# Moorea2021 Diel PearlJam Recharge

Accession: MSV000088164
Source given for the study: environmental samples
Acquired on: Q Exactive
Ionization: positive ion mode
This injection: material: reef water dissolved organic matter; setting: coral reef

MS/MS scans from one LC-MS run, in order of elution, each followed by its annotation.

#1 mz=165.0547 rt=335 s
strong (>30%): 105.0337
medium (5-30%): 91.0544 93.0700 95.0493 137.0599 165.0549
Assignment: Ion formula C9H9O3+; adduct and structure open.
Peaks: 91.0544 C7H7+; 93.0700 C7H9+; 95.0493 C6H7O+; 105.0337 C7H5O+; 137.0599 C8H9O2+; 165.0549 C9H9O3+ (precursor)

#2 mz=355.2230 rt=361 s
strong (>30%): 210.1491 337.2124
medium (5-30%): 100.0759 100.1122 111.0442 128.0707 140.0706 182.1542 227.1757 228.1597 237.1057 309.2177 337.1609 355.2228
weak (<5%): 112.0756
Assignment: Ion formula C18H31N2O5+; adduct and structure open.
Peaks: 100.0759 C5H10NO+; 100.1122 C6H14N+; 111.0442 C6H7O2+; 112.0756 C6H10NO+; 128.0707 C6H10NO2+; 140.0706 C7H10NO2+; 182.1542 C11H20NO+; 210.1491 C12H20NO2+; 227.1757 C12H23N2O2+; 228.1597 C12H22NO3+; 309.2177 C17H29N2O3+; 337.2124 C18H29N2O4+; 355.2228 C18H31N2O5+ (precursor)
Candidates for C18H32N2O6 [M+H-H2O]+, with the chance of each: O=C(O)CCCCC(=O)NCCCCCCNC(=O)CCCCC(=O)O, p=18%; something else, p=82%

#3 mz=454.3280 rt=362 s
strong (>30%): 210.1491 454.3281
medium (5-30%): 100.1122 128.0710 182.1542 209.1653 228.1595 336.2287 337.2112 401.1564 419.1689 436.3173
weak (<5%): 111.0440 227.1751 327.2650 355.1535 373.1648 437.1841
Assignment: Likely formula C24H43N3O5 ([M+H]+, ion C24H44N3O5+).
Peaks: 100.1122 C6H14N+; 111.0440 C6H7O2+; 128.0710 C6H10NO2+; 182.1542 C11H20NO+; 209.1653 C12H21N2O+; 210.1491 C12H20NO2+; 227.1751 C12H23N2O2+; 228.1595 C12H22NO3+; 327.2650 C18H35N2O3+; 336.2287 C18H30N3O3+; 436.3173 C24H42N3O4+; 454.3281 C24H44N3O5+ (precursor)

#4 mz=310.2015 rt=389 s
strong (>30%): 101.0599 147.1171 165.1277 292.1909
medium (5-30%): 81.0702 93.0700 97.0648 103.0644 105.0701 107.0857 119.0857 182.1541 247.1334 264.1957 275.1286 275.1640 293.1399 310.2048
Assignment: Ion formula C17H28NO4+; adduct and structure open.
Peaks: 81.0702 C6H9+; 93.0700 C7H9+; 97.0648 C6H9O+; 101.0599 C5H9O2+; 105.0701 C8H9+; 107.0857 C8H11+; 119.0857 C9H11+; 147.1171 C11H15+; 165.1277 C11H17O+; 182.1541 C11H20NO+; 247.1334 C15H19O3+; 264.1957 C16H26NO2+; 275.1640 C17H23O3+; 292.1909 C17H26NO3+; 310.2048 C17H28NO4+ (precursor)

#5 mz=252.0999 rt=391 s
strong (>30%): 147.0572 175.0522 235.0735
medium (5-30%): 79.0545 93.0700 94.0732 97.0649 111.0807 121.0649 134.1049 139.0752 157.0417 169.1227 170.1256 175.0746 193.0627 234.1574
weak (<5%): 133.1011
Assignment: Likely formula C10H15ClO4 ([M+NH4]+, ion C10H19ClNO4+).
Peaks: 79.0545 C6H7+; 93.0700 C7H9+; 97.0649 C6H9O+; 111.0807 C7H11O+; 121.0649 C8H9O+; 133.1011 C10H13+; 139.0752 C8H11O2+; 147.0572 C7H12ClO+; 157.0417 C8H10ClO+; 169.1227 C10H17O2+; 175.0522 C8H12ClO2+; 193.0627 C8H14ClO3+; 235.0735 C10H16ClO4+

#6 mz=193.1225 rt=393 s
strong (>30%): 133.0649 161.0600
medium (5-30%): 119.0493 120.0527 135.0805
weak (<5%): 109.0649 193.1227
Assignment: Ion formula C12H17O2+; adduct and structure open.
Peaks: 109.0649 C7H9O+; 119.0493 C8H7O+; 133.0649 C9H9O+; 135.0805 C9H11O+; 193.1227 C12H17O2+ (precursor)

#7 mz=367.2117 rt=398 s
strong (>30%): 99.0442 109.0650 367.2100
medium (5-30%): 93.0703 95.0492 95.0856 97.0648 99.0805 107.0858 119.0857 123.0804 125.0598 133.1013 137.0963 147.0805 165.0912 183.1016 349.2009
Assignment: Ion formula C20H31O6+; adduct and structure open.
Peaks: 93.0703 C7H9+; 95.0492 C6H7O+; 95.0856 C7H11+; 97.0648 C6H9O+; 99.0442 C5H7O2+; 99.0805 C6H11O+; 107.0858 C8H11+; 109.0650 C7H9O+; 119.0857 C9H11+; 123.0804 C8H11O+; 125.0598 C7H9O2+; 133.1013 C10H13+; 137.0963 C9H13O+; 147.0805 C10H11O+; 165.0912 C10H13O2+; 183.1016 C10H15O3+; 349.2009 C20H29O5+; 367.2100 C20H31O6+ (precursor)

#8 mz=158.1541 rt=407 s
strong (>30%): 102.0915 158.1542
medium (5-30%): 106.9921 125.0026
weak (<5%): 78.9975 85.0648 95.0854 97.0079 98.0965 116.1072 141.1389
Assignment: Ion formula C9H20NO+; adduct and structure open.
Peaks: 85.0648 C5H9O+; 95.0854 C7H11+; 98.0965 C6H12N+; 102.0915 C5H12NO+; 116.1072 C6H14NO+; 158.1542 C9H20NO+ (precursor)

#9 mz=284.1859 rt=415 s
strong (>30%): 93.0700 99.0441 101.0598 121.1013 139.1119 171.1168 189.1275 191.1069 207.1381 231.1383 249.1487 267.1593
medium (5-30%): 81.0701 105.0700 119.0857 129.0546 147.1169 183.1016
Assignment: Likely formula C15H22O4 ([M+NH4]+, ion C15H26NO4+).
Peaks: 81.0701 C6H9+; 93.0700 C7H9+; 99.0441 C5H7O2+; 101.0598 C5H9O2+; 105.0700 C8H9+; 119.0857 C9H11+; 121.1013 C9H13+; 129.0546 C6H9O3+; 139.1119 C9H15O+; 147.1169 C11H15+; 171.1168 C13H15+; 183.1016 C10H15O3+; 189.1275 C13H17O+; 191.1069 C12H15O2+; 207.1381 C13H19O2+; 231.1383 C15H19O2+; 249.1487 C15H21O3+; 267.1593 C15H23O4+

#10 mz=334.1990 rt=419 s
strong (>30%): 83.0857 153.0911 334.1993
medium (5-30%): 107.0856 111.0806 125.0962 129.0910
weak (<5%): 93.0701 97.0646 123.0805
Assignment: Ion formula C17H29NNaO4+; adduct and structure open. This ion alone may not settle the call.
Peaks: 83.0857 C6H11+; 93.0701 C7H9+; 97.0646 C6H9O+; 107.0856 C8H11+; 111.0806 C7H11O+; 123.0805 C8H11O+; 125.0962 C8H13O+; 129.0910 C7H13O2+; 153.0911 C9H13O2+; 334.1993 C17H29NNaO4+ (precursor)

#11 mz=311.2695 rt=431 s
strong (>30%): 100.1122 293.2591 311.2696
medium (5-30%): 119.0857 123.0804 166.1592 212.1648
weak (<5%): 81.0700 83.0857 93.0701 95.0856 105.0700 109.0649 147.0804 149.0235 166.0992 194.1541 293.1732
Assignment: Ion formula C18H35N2O2+; adduct and structure open.
Peaks: 81.0700 C6H9+; 83.0857 C6H11+; 93.0701 C7H9+; 95.0856 C7H11+; 100.1122 C6H14N+; 105.0700 C8H9+; 109.0649 C7H9O+; 119.0857 C9H11+; 123.0804 C8H11O+; 147.0804 C10H11O+; 166.1592 C11H20N+; 194.1541 C12H20NO+; 212.1648 C12H22NO2+; 293.2591 C18H33N2O+; 311.2696 C18H35N2O2+ (precursor)

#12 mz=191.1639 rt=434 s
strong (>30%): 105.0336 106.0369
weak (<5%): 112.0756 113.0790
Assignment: Not annotated.

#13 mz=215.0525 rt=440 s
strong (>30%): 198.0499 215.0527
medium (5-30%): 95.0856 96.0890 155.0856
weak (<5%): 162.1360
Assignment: Likely formula C13H10OS ([M+H]+, ion C13H11OS+).
Peaks: 155.0856 C12H11+; 198.0499 C13H10S+•; 215.0527 C13H11OS+ (precursor)
Candidates for C13H10OS [M+H]+, with the chance of each: 9H-thioxanthene 10-oxide, O=S1c2ccccc2Cc2ccccc21, p=22%; 1-methyldibenzothiophene 5-oxide, Cc1cccc2c1-c1ccccc1S2=O, p=4%; something else, p=74%

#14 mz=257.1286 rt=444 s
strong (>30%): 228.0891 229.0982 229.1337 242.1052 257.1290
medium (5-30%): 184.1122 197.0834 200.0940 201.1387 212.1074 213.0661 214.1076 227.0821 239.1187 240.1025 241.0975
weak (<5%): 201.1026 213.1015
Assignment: Ion formula C15H17N2O2+; adduct and structure open.
Peaks: 184.1122 C13H14N+; 200.0940 C12H12N2O+•; 201.1026 C12H13N2O+; 201.1387 C13H17N2+; 212.1074 C14H14NO+; 213.0661 C12H9N2O2+; 213.1015 C13H13N2O+; 227.0821 C13H11N2O2+; 228.0891 C13H12N2O2+•; 229.0982 C13H13N2O2+; 229.1337 C14H17N2O+; 239.1187 C15H15N2O+; 240.1025 C15H14NO2+; 241.0975 C14H13N2O2+; 242.1052 C14H14N2O2+•; 257.1290 C15H17N2O2+ (precursor)

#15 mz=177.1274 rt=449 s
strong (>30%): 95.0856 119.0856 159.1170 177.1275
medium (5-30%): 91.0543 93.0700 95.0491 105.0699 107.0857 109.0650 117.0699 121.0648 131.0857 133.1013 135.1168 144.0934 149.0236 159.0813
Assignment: Ion formula C12H17O+; adduct and structure open.
Peaks: 91.0543 C7H7+; 93.0700 C7H9+; 95.0491 C6H7O+; 95.0856 C7H11+; 105.0699 C8H9+; 107.0857 C8H11+; 109.0650 C7H9O+; 117.0699 C9H9+; 119.0856 C9H11+; 121.0648 C8H9O+; 131.0857 C10H11+; 133.1013 C10H13+; 135.1168 C10H15+; 159.1170 C12H15+; 177.1275 C12H17O+ (precursor)

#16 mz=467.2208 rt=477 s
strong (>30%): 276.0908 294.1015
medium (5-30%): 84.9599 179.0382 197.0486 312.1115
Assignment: Not annotated.

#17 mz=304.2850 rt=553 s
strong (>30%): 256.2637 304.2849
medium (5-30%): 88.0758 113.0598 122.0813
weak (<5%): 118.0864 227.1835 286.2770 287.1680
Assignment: Ion formula C17H38NO3+; adduct and structure open. Likely class: Organonitrogen compounds.
Peaks: 88.0758 C4H10NO+; 113.0598 C6H9O2+; 118.0864 C5H12NO2+; 122.0813 C4H12NO3+; 256.2637 C16H34NO+; 304.2849 C17H38NO3+ (precursor)

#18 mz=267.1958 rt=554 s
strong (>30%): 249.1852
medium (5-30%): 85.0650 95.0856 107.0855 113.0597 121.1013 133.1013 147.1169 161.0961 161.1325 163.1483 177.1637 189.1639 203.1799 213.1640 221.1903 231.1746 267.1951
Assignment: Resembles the [M+H]+ spectrum of b-Caryophyllene oxide (C=C1CCC2OC2(C)CCC2C1CC2(C)C, m/z 221.1900); the precursor differs by +CH2O2. So [M+H]+ of C16H26O3. Treat the relationship as a lead only.
Peaks: 85.0650 C5H9O+; 95.0856 C7H11+; 107.0855 C8H11+; 113.0597 C6H9O2+; 121.1013 C9H13+; 133.1013 C10H13+; 147.1169 C11H15+; 161.1325 C12H17+; 163.1483 C12H19+; 177.1637 C13H21+; 203.1799 C15H23+; 221.1903 C15H25O+; 249.1852 C16H25O2+; 267.1951 C16H27O3+ (precursor)

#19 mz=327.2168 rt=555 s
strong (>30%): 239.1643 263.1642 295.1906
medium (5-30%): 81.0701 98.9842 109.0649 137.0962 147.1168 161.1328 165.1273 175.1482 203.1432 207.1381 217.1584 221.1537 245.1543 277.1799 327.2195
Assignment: Ion formula C18H31O5+; adduct and structure open.
Peaks: 81.0701 C6H9+; 109.0649 C7H9O+; 137.0962 C9H13O+; 147.1168 C11H15+; 161.1328 C12H17+; 165.1273 C11H17O+; 175.1482 C13H19+; 207.1381 C13H19O2+; 217.1584 C15H21O+; 221.1537 C14H21O2+; 239.1643 C14H23O3+; 245.1543 C16H21O2+; 263.1642 C16H23O3+; 277.1799 C17H25O3+; 295.1906 C17H27O4+; 327.2195 C18H31O5+ (precursor)

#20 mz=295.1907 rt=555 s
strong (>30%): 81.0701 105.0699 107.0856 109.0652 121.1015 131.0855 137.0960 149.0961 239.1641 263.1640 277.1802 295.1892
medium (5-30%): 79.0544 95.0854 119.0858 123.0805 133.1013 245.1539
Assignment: Ion formula C17H27O4+; adduct and structure open.
Peaks: 79.0544 C6H7+; 81.0701 C6H9+; 95.0854 C7H11+; 105.0699 C8H9+; 107.0856 C8H11+; 109.0652 C7H9O+; 119.0858 C9H11+; 121.1015 C9H13+; 123.0805 C8H11O+; 131.0855 C10H11+; 133.1013 C10H13+; 137.0960 C9H13O+; 149.0961 C10H13O+; 239.1641 C14H23O3+; 245.1539 C16H21O2+; 263.1640 C16H23O3+; 277.1802 C17H25O3+; 295.1892 C17H27O4+ (precursor)

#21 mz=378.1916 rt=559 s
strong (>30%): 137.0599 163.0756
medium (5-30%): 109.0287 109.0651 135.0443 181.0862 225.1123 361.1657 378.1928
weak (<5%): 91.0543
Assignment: Ion formula C20H28NO6+; adduct and structure open. Likely class: Organooxygen compounds.
Peaks: 91.0543 C7H7+; 109.0287 C6H5O2+; 109.0651 C7H9O+; 135.0443 C8H7O2+; 137.0599 C8H9O2+; 163.0756 C10H11O2+; 181.0862 C10H13O3+; 225.1123 C12H17O4+; 361.1657 C20H25O6+; 378.1928 C20H28NO6+ (precursor)

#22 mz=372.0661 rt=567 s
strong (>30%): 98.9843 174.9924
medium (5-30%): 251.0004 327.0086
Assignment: Not annotated.

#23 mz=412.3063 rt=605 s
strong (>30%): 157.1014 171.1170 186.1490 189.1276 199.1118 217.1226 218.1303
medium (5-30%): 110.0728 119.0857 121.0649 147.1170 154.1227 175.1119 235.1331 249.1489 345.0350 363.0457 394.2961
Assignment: Ion formula probably C23H42NO5+.
Peaks: 119.0857 C9H11+; 121.0649 C8H9O+; 147.1170 C11H15+; 154.1227 C9H16NO+; 157.1014 C12H13+; 171.1170 C13H15+; 175.1119 C12H15O+; 186.1490 C10H20NO2+; 189.1276 C13H17O+; 199.1118 C14H15O+; 217.1226 C14H17O2+; 218.1303 C14H18O2+•; 394.2961 C23H40NO4+

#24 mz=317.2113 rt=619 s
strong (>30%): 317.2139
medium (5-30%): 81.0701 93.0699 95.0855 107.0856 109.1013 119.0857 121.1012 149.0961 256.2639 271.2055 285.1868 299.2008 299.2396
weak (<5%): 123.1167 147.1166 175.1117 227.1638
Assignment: No annotation.

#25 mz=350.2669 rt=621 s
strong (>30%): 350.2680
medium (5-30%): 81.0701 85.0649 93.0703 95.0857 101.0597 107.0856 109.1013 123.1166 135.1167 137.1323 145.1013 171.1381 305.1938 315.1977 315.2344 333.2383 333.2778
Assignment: Ion formula C19H37NNaO3+; adduct and structure open. This ion alone may not settle the call.
Peaks: 81.0701 C6H9+; 85.0649 C5H9O+; 93.0703 C7H9+; 95.0857 C7H11+; 101.0597 C5H9O2+; 107.0856 C8H11+; 109.1013 C8H13+; 123.1166 C9H15+; 135.1167 C10H15+; 137.1323 C10H17+; 145.1013 C11H13+; 171.1381 C10H19O2+; 350.2680 C19H37NNaO3+ (precursor)

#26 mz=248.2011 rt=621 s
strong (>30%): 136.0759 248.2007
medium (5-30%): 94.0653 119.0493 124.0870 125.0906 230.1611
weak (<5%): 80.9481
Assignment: Ion formula C16H26NO+; adduct and structure open.
Peaks: 94.0653 C6H8N+; 119.0493 C8H7O+; 136.0759 C8H10NO+; 248.2007 C16H26NO+ (precursor)

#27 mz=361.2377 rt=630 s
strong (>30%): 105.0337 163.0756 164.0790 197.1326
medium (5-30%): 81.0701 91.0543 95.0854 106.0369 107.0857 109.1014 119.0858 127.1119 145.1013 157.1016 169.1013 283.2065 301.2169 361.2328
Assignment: Ion formula C22H33O4+; adduct and structure open.
Peaks: 81.0701 C6H9+; 91.0543 C7H7+; 95.0854 C7H11+; 105.0337 C7H5O+; 107.0857 C8H11+; 109.1014 C8H13+; 119.0858 C9H11+; 127.1119 C8H15O+; 145.1013 C11H13+; 157.1016 C12H13+; 163.0756 C10H11O2+; 169.1013 C13H13+; 197.1326 C15H17+; 283.2065 C20H27O+; 301.2169 C20H29O2+

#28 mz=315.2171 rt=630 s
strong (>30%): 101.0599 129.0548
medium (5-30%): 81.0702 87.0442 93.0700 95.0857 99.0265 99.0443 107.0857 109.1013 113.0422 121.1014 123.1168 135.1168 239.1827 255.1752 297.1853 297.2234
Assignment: Ion formula C17H31O5+; adduct and structure open. This ion alone may not settle the call.
Peaks: 81.0702 C6H9+; 87.0442 C4H7O2+; 93.0700 C7H9+; 95.0857 C7H11+; 99.0443 C5H7O2+; 101.0599 C5H9O2+; 107.0857 C8H11+; 109.1013 C8H13+; 121.1014 C9H13+; 123.1168 C9H15+; 129.0548 C6H9O3+; 135.1168 C10H15+

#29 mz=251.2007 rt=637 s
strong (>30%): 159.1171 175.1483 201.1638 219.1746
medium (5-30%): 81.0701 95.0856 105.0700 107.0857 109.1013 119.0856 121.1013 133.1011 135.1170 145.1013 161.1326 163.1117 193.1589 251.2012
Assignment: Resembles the [M+H-H2O]+ spectrum of 5-hydroxyculmorin (CC1(C)C(O)CCC2(C)C3C(O)CC2(C)C(O)C31, m/z 237.1849); the precursor differs by +CH2. That gives C16H27O2+. Reads as one more CH2 (methylated form or homolog). Treat the relationship as a lead only.
Peaks: 81.0701 C6H9+; 95.0856 C7H11+; 105.0700 C8H9+; 107.0857 C8H11+; 109.1013 C8H13+; 119.0856 C9H11+; 121.1013 C9H13+; 133.1011 C10H13+; 135.1170 C10H15+; 161.1326 C12H17+; 163.1117 C11H15O+; 175.1483 C13H19+; 193.1589 C13H21O+; 201.1638 C15H21+; 219.1746 C15H23O+; 251.2012 C16H27O2+ (precursor)
